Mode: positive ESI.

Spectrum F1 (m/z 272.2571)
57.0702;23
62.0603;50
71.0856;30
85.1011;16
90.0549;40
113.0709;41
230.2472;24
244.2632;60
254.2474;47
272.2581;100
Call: Fragments: 244.2632 C15H34NO+, 62.0603 C2H8NO+. Level 3: NAE 14:0 | C16H33NO2 | [M+H]+. Retention 7.4 min.

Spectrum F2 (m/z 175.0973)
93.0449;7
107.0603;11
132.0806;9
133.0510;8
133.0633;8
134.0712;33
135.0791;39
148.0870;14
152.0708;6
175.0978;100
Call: Peaks explained: 148.0870 C8H10N3+, 134.0712 C7H8N3+. Ion formula C9H11N4+; adduct and structure open. (p = 1.00). Retention 8.4 min.

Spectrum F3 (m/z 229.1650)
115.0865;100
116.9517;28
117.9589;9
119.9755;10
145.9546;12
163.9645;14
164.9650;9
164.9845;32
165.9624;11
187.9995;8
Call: Ion formula C10H21N4O2+; adduct and structure open. (p = 0.99). Retention 7.9 min.

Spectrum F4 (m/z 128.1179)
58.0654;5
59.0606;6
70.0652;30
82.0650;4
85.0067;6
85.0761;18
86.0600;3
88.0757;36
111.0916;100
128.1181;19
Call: Main product ions: 111.0916 C6H11N2+, 70.0652 C4H8N+. Ion formula C6H14N3+; adduct and structure open. (p = 1.00). Retention 8.1 min.
Possible structures for C6H13N3 [M+H]+ (probability): 2-(2-methyl-4,5-dihydroimidazol-1-yl)ethanamine, CC1=NCCN1CCN (23%); (2-methyl-1,4,5,6-tetrahydropyrimidin-6-yl)methanamine, CC1=NCCC(CN)N1 (12%); something else (65%)

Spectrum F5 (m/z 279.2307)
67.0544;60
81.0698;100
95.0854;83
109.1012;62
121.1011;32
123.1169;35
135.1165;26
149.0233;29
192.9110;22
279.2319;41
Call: Assigned ions: 109.1012 C8H13+, 95.0854 C7H11+, 81.0698 C6H9+. Ion formula C18H31O2+; adduct and structure open. (p = 1.00). Retention 7.0 min.

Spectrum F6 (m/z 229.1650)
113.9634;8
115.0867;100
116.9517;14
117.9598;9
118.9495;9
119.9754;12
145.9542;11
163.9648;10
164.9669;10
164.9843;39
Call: Ion formula C10H21N4O2+; adduct and structure open. (p = 0.99). Retention 7.3 min.

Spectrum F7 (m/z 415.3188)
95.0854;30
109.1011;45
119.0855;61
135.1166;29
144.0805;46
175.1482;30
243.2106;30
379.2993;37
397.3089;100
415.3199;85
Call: Ion formula C27H43O3+; adduct and structure open. Class: Steroids and steroid derivatives. (p = 0.99). Retention 7.3 min.
Possible structures for C27H42O3 [M+H]+ (probability): Delta4-dafachronate, CC(CCCC(C)C1CCC2C3CCC4=CC(=O)CCC4(C)C3CCC12C)C(=O)O (7%); CC(CCC(O)C(C)(C)O)C1CCC2C3C=CC4=CC(=O)CCC4(C)C3CCC12C (4%); something else (89%)

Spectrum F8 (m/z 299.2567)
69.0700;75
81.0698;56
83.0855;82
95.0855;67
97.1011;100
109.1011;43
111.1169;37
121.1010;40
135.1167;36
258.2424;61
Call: Peaks explained: 97.1011 C7H13+, 95.0855 C7H11+, 83.0855 C6H11+, 69.0700 C5H9+. Ion formula C18H35O3+; adduct and structure open. (p = 1.00). Retention 7.2 min.

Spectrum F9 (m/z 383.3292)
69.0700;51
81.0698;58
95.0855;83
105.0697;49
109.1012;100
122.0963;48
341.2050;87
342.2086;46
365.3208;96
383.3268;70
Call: Fragments: 365.3208 C27H41+, 109.1012 C8H13+, 95.0855 C7H11+, 81.0698 C6H9+. Ion formula C27H43O+; adduct and structure open. (p = 1.00). Retention 7.5 min.

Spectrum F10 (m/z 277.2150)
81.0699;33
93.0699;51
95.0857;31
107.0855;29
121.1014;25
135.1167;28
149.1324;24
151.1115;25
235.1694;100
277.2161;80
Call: Ion formula C18H29O2+; adduct and structure open. (p = 1.00). Retention 7.4 min.

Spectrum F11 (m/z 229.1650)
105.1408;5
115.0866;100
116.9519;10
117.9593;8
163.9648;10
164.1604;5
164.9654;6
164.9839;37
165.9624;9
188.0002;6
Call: Ion formula C10H21N4O2+; adduct and structure open. (p = 0.99). Retention 7.5 min.

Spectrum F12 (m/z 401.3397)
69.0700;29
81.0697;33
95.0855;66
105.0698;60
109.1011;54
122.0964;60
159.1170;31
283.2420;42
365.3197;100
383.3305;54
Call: Fragment formulas: 383.3305 C27H43O+, 365.3197 C27H41+, 283.2420 C21H31+, 109.1011 C8H13+, 105.0698 C8H9+, 95.0855 C7H11+. Ion formula C27H45O2+; adduct and structure open. (p = 1.00). Retention 7.5 min.
Possible structures for C27H44O2 [M+H]+ (probability): cholesta-5,7-dien-3beta,25-diol, CC(CCCC(C)(C)O)C1CCC2C3=CC=C4CC(O)CCC4(C)C3CCC21C (7%); 25-epoxycholesterol, CC(CCC1OC1(C)C)C1CCC2C3CC=C4CC(O)CCC4(C)C3CCC12C (7%); cholesta-5,7-dien-3beta,24S-diol, CC(C)C(O)CCC(C)C1CCC2C3=CC=C4CC(O)CCC4(C)C3CCC21C (5%); CC12CCC(O)CC1=CCC1C2CCC2(C)C(CCCC3(O)CCCC3)CCC12 (4%); something else (77%)

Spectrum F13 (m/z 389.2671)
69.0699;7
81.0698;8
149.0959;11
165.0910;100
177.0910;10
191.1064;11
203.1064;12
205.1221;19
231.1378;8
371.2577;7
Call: Main product ions: 205.1221 C13H17O2+, 165.0910 C10H13O2+. Ion formula C24H37O4+; adduct and structure open. Class: Prenol lipids. (p = 1.00). Retention 7.2 min.

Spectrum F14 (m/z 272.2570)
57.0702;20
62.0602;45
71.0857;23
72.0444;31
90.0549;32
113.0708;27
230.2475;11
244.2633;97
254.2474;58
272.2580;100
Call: Peaks explained: 254.2474 C16H32NO+, 244.2633 C15H34NO+, 90.0549 C3H8NO2+, 62.0602 C2H8NO+. Lipid: NAE 14:0 (C16H33NO2, [M+H]+). The spectrum gives chain length, not branching or attachment site. Retention 7.5 min.

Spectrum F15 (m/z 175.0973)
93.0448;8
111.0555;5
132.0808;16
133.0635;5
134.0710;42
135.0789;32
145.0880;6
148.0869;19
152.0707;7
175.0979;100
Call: Peaks explained: 148.0869 C8H10N3+, 134.0710 C7H8N3+, 93.0448 C5H5N2+. Ion formula C9H11N4+; adduct and structure open. (p = 1.00). Retention 8.3 min.

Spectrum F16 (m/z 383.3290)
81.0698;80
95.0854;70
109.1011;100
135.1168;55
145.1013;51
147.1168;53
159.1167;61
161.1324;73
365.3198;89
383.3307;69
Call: Assigned ions: 365.3198 C27H41+, 109.1011 C8H13+, 81.0698 C6H9+. Ion formula C27H43O+; adduct and structure open. (p = 1.00). Retention 7.3 min.

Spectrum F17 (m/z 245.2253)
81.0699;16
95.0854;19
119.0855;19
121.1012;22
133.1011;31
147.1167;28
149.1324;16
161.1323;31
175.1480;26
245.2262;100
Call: Fragments: 175.1480 C13H19+, 161.1323 C12H17+, 147.1167 C11H15+, 133.1011 C10H13+, 121.1012 C9H13+, 119.0855 C9H11+. Ion formula C18H29+; adduct and structure open. (p = 1.00). Retention 7.3 min.

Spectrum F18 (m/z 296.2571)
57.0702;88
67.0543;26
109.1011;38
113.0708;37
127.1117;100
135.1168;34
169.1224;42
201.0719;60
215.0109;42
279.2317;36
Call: Ion formula C18H34NO2+; adduct and structure open. (p = 0.99). Retention 7.0 min.

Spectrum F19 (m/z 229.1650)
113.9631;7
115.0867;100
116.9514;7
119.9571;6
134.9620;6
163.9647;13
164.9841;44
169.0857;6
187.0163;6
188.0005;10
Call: Ion formula C10H21N4O2+; adduct and structure open. (p = 0.99). Retention 7.2 min.

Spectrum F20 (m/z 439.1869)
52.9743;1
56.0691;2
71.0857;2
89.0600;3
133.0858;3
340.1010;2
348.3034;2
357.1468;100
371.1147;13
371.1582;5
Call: Unassigned. Retention 8.2 min.

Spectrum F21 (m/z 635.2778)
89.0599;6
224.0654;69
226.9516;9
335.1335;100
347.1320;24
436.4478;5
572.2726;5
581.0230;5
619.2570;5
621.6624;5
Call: Unknown. Retention 8.1 min.

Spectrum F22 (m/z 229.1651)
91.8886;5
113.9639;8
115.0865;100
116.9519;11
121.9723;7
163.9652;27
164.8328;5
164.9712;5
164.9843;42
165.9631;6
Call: Ion formula C10H21N4O2+; adduct and structure open. (p = 0.99). Retention 7.7 min.

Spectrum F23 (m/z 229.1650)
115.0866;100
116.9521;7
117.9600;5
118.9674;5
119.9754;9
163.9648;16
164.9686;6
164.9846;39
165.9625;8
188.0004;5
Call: Ion formula C10H21N4O2+; adduct and structure open. (p = 0.99). Retention 7.8 min.

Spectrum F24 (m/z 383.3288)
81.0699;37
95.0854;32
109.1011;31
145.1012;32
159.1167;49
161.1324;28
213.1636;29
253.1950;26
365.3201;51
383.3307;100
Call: Ion formula C27H43O+; adduct and structure open. (p = 1.00). Retention 7.1 min.

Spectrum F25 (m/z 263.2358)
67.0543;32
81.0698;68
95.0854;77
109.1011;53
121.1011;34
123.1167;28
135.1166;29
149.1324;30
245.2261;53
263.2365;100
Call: Assigned ions: 245.2261 C18H29+, 109.1011 C8H13+, 95.0854 C7H11+, 81.0698 C6H9+. Ion formula C18H31O+; adduct and structure open. Class: Fatty Acyls. (p = 1.00). Retention 7.2 min.

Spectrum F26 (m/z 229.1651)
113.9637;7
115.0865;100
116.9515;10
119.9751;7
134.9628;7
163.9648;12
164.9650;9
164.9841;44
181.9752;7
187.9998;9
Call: Ion formula C10H21N4O2+; adduct and structure open. (p = 0.99). Retention 7.4 min.

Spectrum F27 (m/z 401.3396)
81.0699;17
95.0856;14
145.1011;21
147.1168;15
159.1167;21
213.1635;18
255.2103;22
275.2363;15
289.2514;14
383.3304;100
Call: Neutral losses: H2O (water) to 383.3304. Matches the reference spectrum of 5beta-Cholestane-3alpha,7alpha,12alpha,26-tetrol. Formula C27H48O4, ion [M+H-2H2O]+, structure CC(CO)CCCC(C)C1CCC2C3C(O)CC4CC(O)CCC4(C)C3CC(O)C12C. Retention 7.1 min.

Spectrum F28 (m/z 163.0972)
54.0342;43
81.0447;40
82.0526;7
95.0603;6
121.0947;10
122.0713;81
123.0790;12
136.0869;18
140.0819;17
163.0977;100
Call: Ion formula C8H11N4+; adduct and structure open. (p = 1.00). Retention 8.3 min.

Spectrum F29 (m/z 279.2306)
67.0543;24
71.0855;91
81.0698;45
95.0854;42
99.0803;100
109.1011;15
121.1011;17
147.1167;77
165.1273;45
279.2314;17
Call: Assigned ions: 147.1167 C11H15+, 99.0803 C6H11O+, 81.0698 C6H9+, 71.0855 C5H11+. Ion formula C18H31O2+; adduct and structure open. Class: Fatty Acyls. (p = 1.00). Retention 7.5 min.

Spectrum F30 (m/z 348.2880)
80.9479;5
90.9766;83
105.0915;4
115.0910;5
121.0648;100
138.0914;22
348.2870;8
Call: Fragment formulas: 138.0914 C8H12NO+, 121.0648 C8H9O+. Ion formula C22H38NO2+; adduct and structure open. Class: Phenols. (p = 1.00). Retention 7.9 min.

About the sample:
Organism: Nasua nasua
Instrument: Q Exactive
Extract: 50% methanol
Method: LC-MS/MS, Q Exactive, DDA
Material: feces
Project: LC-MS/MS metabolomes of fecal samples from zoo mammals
